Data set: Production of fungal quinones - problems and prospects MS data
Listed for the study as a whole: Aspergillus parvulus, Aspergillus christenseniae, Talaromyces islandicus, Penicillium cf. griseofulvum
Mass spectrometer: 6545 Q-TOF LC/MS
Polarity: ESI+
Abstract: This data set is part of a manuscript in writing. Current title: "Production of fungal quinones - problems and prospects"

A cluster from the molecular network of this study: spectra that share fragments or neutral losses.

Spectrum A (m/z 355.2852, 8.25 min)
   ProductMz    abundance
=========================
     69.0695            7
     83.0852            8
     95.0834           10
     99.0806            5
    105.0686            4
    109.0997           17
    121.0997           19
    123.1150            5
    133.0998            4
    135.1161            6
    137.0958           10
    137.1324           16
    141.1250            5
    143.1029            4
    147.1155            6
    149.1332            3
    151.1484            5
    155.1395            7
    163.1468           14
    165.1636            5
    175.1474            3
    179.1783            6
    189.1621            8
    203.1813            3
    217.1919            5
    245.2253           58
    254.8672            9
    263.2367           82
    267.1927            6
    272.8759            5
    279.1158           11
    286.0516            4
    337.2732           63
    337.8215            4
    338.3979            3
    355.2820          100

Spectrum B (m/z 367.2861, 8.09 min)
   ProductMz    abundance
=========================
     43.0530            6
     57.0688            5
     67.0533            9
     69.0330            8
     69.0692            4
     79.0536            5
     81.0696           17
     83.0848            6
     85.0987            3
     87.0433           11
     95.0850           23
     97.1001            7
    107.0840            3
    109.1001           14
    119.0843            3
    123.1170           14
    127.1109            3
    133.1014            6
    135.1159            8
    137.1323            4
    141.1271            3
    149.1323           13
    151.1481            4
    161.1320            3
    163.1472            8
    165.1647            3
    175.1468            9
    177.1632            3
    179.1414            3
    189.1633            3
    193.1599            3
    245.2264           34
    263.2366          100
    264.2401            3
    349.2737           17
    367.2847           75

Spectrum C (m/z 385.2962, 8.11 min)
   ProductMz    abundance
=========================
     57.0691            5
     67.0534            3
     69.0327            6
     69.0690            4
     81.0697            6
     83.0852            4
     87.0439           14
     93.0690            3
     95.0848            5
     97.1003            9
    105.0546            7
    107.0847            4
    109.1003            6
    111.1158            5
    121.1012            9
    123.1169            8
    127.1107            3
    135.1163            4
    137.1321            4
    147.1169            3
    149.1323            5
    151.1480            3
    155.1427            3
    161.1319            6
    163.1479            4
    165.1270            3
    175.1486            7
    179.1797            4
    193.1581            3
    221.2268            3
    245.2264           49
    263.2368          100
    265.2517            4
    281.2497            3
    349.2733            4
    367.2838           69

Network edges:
C = A +CH2O (30.0110)
C = B +H2O (18.0101)

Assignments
A: Tentative: MG 18:2 (C21H38O4, [M+H]+). Belongs to monoacylglycerol.
C: Fragments: 367.2838 C22H39O4+, 263.2368 C18H31O+, 123.1169 C9H15+, 121.1012 C9H13+, 97.1003 C7H13+, 87.0439 C4H7O2+. Likely formula C22H40O5 ([M+H]+, ion C22H41O5+). Class: Fatty Acyls.
B: Fragment formulas: 349.2737 C22H37O3+, 263.2366 C18H31O+, 245.2264 C18H29+, 95.0850 C7H11+. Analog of MG 18:2; mass difference +12.0000, +C. (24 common, 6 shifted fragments) Formula C22H38O4, [M+H]+. Treat the relationship as a lead only. May be an in-source fragment of C.
